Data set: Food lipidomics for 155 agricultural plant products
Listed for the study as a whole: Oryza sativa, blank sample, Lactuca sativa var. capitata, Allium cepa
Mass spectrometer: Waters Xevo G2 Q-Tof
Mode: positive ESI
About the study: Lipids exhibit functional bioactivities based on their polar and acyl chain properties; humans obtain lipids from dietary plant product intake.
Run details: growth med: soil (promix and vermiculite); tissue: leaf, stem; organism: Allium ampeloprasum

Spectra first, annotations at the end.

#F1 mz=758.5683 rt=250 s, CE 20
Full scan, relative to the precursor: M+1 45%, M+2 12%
184.073 = 1000 = C5H15NO4P+
184.110 = 30
185.076 = 54
758.568 = 188 = C42H81NO8P+ precursor
#F2 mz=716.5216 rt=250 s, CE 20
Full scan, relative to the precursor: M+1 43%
109.101 = 45 = C8H13+
123.117 = 39
239.236 = 24
263.234 = 23
575.503 = 1000 = C37H67O4+
576.507 = 430
577.508 = 91
#F3 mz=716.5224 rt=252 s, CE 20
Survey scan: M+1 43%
109.100 = 35
123.118 = 25
239.239 = 25
306.276 = 22
575.504 = 1000 = C37H67O4+
576.506 = 400
577.511 = 82
716.522 = 20 = C39H75NO8P+ precursor
#F4 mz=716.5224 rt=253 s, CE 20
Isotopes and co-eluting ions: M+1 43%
109.102 = 35
123.117 = 28
239.237 = 30
263.235 = 22
306.277 = 22
575.503 = 1000 = C37H67O4+
576.507 = 417
577.510 = 82
716.521 = 22 = C39H75NO8P+ precursor
#F5 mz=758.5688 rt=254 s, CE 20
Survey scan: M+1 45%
184.073 = 1000 = C5H15NO4P+
185.076 = 61
758.569 = 189 = C42H81NO8P+ precursor
#F6 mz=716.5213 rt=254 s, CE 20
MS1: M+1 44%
109.101 = 37
123.117 = 30
239.238 = 29
306.275 = 20
337.273 = 25
575.504 = 1000 = C37H67O4+
576.508 = 405
577.509 = 83
#F7 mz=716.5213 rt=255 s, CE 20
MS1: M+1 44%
109.100 = 28
123.117 = 28
239.237 = 21
337.267 = 26
575.502 = 1000 = C37H67O4+
576.505 = 391
577.510 = 83
#F8 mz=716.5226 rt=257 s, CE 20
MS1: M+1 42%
109.103 = 25
123.117 = 25
575.504 = 1000 = C37H67O4+
576.506 = 385
577.512 = 48
577.533 = 23
578.510 = 21
716.520 = 22 = C39H75NO8P+ precursor
#F9 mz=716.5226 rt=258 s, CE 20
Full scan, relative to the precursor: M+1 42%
109.099 = 21
123.116 = 36
239.239 = 21
575.504 = 1000 = C37H67O4+
576.506 = 525
577.513 = 143
#F10 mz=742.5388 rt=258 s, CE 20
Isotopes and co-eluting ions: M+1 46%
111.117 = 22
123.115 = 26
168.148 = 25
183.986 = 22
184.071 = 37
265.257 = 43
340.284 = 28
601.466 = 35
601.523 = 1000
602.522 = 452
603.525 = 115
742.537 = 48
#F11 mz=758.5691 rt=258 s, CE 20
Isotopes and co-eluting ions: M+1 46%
184.073 = 1000 = C5H15NO4P+
185.077 = 60
758.570 = 180 = C42H81NO8P+ precursor
#F12 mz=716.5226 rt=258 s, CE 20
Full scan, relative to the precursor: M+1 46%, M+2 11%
121.103 = 22
163.118 = 29
239.237 = 21
575.429 = 33
575.505 = 1000 = C37H67O4+
576.496 = 214
576.518 = 363
577.492 = 50
577.522 = 61
#F13 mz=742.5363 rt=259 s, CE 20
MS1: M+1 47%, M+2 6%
109.099 = 34
111.120 = 26
123.118 = 26
125.095 = 21
184.073 = 30
337.273 = 22
601.521 = 1000 = C39H69O4+
602.524 = 523 = C35H73NO4P+
603.534 = 95 = C39H71O4+
604.516 = 20
742.529 = 24
#F14 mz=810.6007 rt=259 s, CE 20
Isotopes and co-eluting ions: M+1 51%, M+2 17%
184.073 = 1000 = C5H15NO4P+
185.078 = 35
631.509 = 23
810.600 = 221 = C46H85NO8P+ precursor
#F15 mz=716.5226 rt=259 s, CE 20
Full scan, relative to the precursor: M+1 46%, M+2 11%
109.099 = 37
109.107 = 46
113.095 = 39
121.094 = 23
123.112 = 43
123.119 = 28
137.136 = 22
239.231 = 21
263.234 = 22
313.285 = 22
575.504 = 1000 = C37H67O4+
576.464 = 25
576.508 = 440
577.503 = 89
716.527 = 39 = C39H75NO8P+ precursor
#F16 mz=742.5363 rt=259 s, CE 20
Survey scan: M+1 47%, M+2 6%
109.106 = 20
121.094 = 23
121.103 = 26
133.101 = 27
147.118 = 21
184.078 = 26
265.250 = 43
304.280 = 20
337.283 = 21
339.295 = 21
601.521 = 1000 = C39H69O4+
602.522 = 403
603.526 = 109
603.554 = 76
#F17 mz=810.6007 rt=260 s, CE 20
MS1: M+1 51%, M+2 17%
184.073 = 1000 = C5H15NO4P+
185.073 = 46
185.085 = 21
810.602 = 252 = C46H85NO8P+ precursor
#F18 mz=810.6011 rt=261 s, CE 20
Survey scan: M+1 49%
184.073 = 1000 = C5H15NO4P+
185.078 = 62
810.604 = 250 = C46H85NO8P+ precursor
#F19 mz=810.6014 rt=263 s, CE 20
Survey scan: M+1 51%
184.073 = 1000 = C5H15NO4P+
185.075 = 50
810.602 = 256 = C46H85NO8P+ precursor
#F20 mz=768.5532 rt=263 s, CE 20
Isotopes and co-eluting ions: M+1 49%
109.105 = 31
121.102 = 56 = C9H13+
133.105 = 33
137.133 = 26
184.078 = 83
263.238 = 22
263.251 = 28
306.287 = 21
307.255 = 26
319.253 = 73
488.302 = 76
505.243 = 24
575.493 = 44
627.469 = 20
627.526 = 1000
628.520 = 484
628.549 = 247
629.538 = 146
768.545 = 28
#F21 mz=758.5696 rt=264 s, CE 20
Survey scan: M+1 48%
184.074 = 1000 = C5H15NO4P+
185.077 = 53
758.568 = 166 = C42H81NO8P+ precursor
#F22 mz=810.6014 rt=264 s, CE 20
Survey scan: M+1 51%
184.074 = 1000 = C5H15NO4P+
185.074 = 32
810.599 = 245 = C46H85NO8P+ precursor
#F23 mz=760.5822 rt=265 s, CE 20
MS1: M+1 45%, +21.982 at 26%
184.074 = 1000 = C5H15NO4P+
185.076 = 93
760.583 = 152 = C42H83NO8P+ precursor
#F24 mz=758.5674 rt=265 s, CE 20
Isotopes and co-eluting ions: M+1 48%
184.074 = 1000 = C5H15NO4P+
185.074 = 45
758.567 = 103 = C42H81NO8P+ precursor
#F25 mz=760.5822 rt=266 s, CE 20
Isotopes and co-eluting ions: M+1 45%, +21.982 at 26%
184.074 = 1000 = C5H15NO4P+
185.076 = 62
760.584 = 193 = C42H83NO8P+ precursor

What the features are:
F1 (758.5683): phosphatidylcholine; PC 34:2; C42H80NO8P; [M+H]+. Sum composition; the individual chains are not resolved.
F2 (716.5216): Lipid: PE 34:2 (C39H74NO8P, [M+H]+). Sum composition; the individual chains are not resolved.
F3 (716.5224): phosphatidylethanolamine; PE 34:2; C39H74NO8P; [M+H]+.
F4 (716.5224): Level 3: PE 34:2 | C39H74NO8P | [M+H]+.
F5 (758.5688): Ion C42H81NO8P+, likely [M+H]+ of C42H80NO8P; structure open. Likely class: Glycerophospholipids. Estimated probability 0.93.
F6 (716.5213): Fragments are those of a phosphatidylethanolamine. Mass fits PE 34:2, C39H74NO8P, as [M+H]+.
F7 (716.5213): Level 3: PE 34:2 | C39H74NO8P | [M+H]+.
F8 (716.5226): Lipid: PE 34:2 (C39H74NO8P, [M+H]+).
F9 (716.5226): Level 3: PE 34:2 | C39H74NO8P | [M+H]+.
F10 (742.5388): Lipid: PE 36:3 (C41H76NO8P, [M+H]+).
F11 (758.5691): Ion C42H81NO8P+, likely [M+H]+ of C42H80NO8P; structure open. Likely class: Glycerophospholipids. Estimated probability 0.94.
F12 (716.5226): [M+H]+ of PE 34:2, C39H74NO8P (rule-based lipid annotation).
F13 (742.5363): phosphatidylethanolamine; PE 36:3; C41H76NO8P; [M+H]+.
F14 (810.6007): Ion C46H85NO8P+, likely [M+H]+ of C46H84NO8P; structure open. Likely class: Glycerophospholipids.
F15 (716.5226): [M+H]+ of PE 34:2, C39H74NO8P (rule-based lipid annotation).
F16 (742.5363): [M+H]+ of PE 36:3, C41H76NO8P (rule-based lipid annotation). Only the total of carbons and double bonds is known.
F17 (810.6007): Ion C46H85NO8P+, likely [M+H]+ of C46H84NO8P; structure open. Likely class: Glycerophospholipids.
F18 (810.6011): Ion C46H85NO8P+, likely [M+H]+ of C46H84NO8P; structure open. Likely class: Glycerophospholipids.
F19 (810.6014): Ion C46H85NO8P+, likely [M+H]+ of C46H84NO8P; structure open. Likely class: Glycerophospholipids. Estimated probability 0.94.
F20 (768.5532): Composition C43H79NO8P+; not identified further. Likely class: Glycerophospholipids.
F21 (758.5696): Ion C42H81NO8P+, likely [M+H]+ of C42H80NO8P; structure open. Likely class: Glycerophospholipids. Estimated probability 0.94.
F22 (810.6014): Level 3: PC 38:4 | C46H84NO8P | [M+H]+.
F23 (760.5822): Ion C42H83NO8P+, likely [M+H]+ of C42H82NO8P; structure open. Likely class: Glycerophospholipids. Estimated probability 0.96.
F24 (758.5674): Ion C42H81NO8P+, likely [M+H]+ of C42H80NO8P; structure open. Likely class: Glycerophospholipids. Estimated probability 0.94.
F25 (760.5822): Ion C42H83NO8P+, likely [M+H]+ of C42H82NO8P; structure open. Likely class: Glycerophospholipids. Estimated probability 0.96.
